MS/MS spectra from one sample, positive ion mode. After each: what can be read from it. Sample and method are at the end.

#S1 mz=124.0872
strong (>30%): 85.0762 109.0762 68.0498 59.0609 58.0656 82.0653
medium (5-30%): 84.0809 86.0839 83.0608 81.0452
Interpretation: Ion formula C6H10N3+; adduct and structure open. Estimated probability 0.92. Elutes at 10.4 min.
Peaks: 58.0656 C3H8N+ loss of C3H2N2; 59.0609 C2H7N2+ loss of C4H3N; 68.0498 C4H6N+ loss of C2H4N2; 81.0452 C4H5N2+ loss of C2H5N; 82.0653 C5H8N+ loss of CH2N2; 83.0608 C4H7N2+ loss of C2H3N; 84.0809 C5H10N+ loss of CN2; 85.0762 C4H9N2+ loss of C2HN

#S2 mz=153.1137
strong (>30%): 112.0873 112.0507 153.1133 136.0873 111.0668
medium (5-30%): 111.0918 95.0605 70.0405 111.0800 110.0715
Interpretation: Ion formula C7H13N4+; adduct and structure open. Estimated probability 0.99. Elutes at 10.4 min.
Peaks: 95.0605 C5H7N2+ loss of C2H6N2; 110.0715 C5H8N3+ loss of C2H5N; 111.0668 C4H7N4+ loss of C3H6; 111.0918 C6H11N2+ loss of CH2N2; 112.0873 C5H10N3+ loss of C2H3N; 136.0873 C7H10N3+ loss of NH3; 153.1133 C7H13N4+ precursor

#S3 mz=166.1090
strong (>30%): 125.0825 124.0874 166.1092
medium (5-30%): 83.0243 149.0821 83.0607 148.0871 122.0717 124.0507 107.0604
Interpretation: Ion formula C7H12N5+; adduct and structure open. Estimated probability 1.00. Elutes at 10.4 min.
Peaks: 83.0607 C4H7N2+ loss of C3H5N3; 107.0604 C6H7N2+ loss of CH5N3; 122.0717 C6H8N3+ loss of CH4N2; 124.0874 C6H10N3+ loss of CH2N2; 125.0825 C5H9N4+ loss of C2H3N; 149.0821 C7H9N4+ loss of NH3; 166.1092 C7H12N5+ precursor

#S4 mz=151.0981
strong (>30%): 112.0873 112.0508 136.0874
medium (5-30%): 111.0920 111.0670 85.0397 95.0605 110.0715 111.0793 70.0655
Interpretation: Ion formula C7H11N4+; adduct and structure open. Estimated probability 0.98. Elutes at 10.4 min.
Peaks: 70.0655 C4H8N+ loss of C3H3N3; 95.0605 C5H7N2+ loss of C2H4N2; 110.0715 C5H8N3+ loss of C2H3N; 111.0670 C4H7N4+ loss of C3H4; 111.0920 C6H11N2+ loss of CN2; 112.0873 C5H10N3+ loss of C2HN

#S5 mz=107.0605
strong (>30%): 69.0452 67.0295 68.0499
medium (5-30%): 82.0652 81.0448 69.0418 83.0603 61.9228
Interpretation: Best ion formula, uncertain: C6H7N2+. Estimated probability 0.89. Elutes at 10.4 min.
Peaks: 67.0295 C3H3N2+ loss of C3H4; 68.0499 C4H6N+ loss of C2HN; 69.0452 C3H5N2+ loss of C3H2; 81.0448 C4H5N2+ loss of C2H2

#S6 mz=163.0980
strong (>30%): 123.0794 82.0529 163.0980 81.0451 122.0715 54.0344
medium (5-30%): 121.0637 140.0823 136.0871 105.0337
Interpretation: Ion formula C8H11N4+; adduct and structure open. Estimated probability 1.00. Elutes at 10.4 min.
Peaks: 54.0344 C3H4N+ loss of C5H7N3; 81.0451 C4H5N2+ loss of C4H6N2; 121.0637 C6H7N3+•; 122.0715 C6H8N3+ loss of C2H3N; 123.0794 C6H9N3+•; 136.0871 C7H10N3+ loss of HCN; 163.0980 C8H11N4+ precursor

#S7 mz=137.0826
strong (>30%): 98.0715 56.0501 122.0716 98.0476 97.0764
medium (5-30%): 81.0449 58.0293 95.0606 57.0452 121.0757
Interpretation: Ion formula C6H9N4+; adduct and structure open. Estimated probability 0.99. Elutes at 10.4 min.
Peaks: 56.0501 C3H6N+ loss of C3H3N3; 57.0452 C2H5N2+ loss of C4H4N2; 81.0449 C4H5N2+ loss of C2H4N2; 95.0606 C5H7N2+ loss of CH2N2; 97.0764 C5H9N2+ loss of CN2; 98.0715 C4H8N3+ loss of C2HN

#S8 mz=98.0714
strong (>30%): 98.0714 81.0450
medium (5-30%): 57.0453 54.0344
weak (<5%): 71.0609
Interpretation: Ion formula C4H8N3+; adduct and structure open. Estimated probability 1.00. Elutes at 10.5 min.
Peaks: 54.0344 C3H4N+ loss of CH4N2; 57.0453 C2H5N2+ loss of C2H3N; 81.0450 C4H5N2+ loss of NH3; 98.0714 C4H8N3+ precursor

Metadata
Source: Homo sapiens
MS platform: Q Exactive
Treatment: no bleaching (control)
Method: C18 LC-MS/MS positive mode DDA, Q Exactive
Material: tooth crown (enamel and dentin)
Project: phase 3 300 human teeth samples
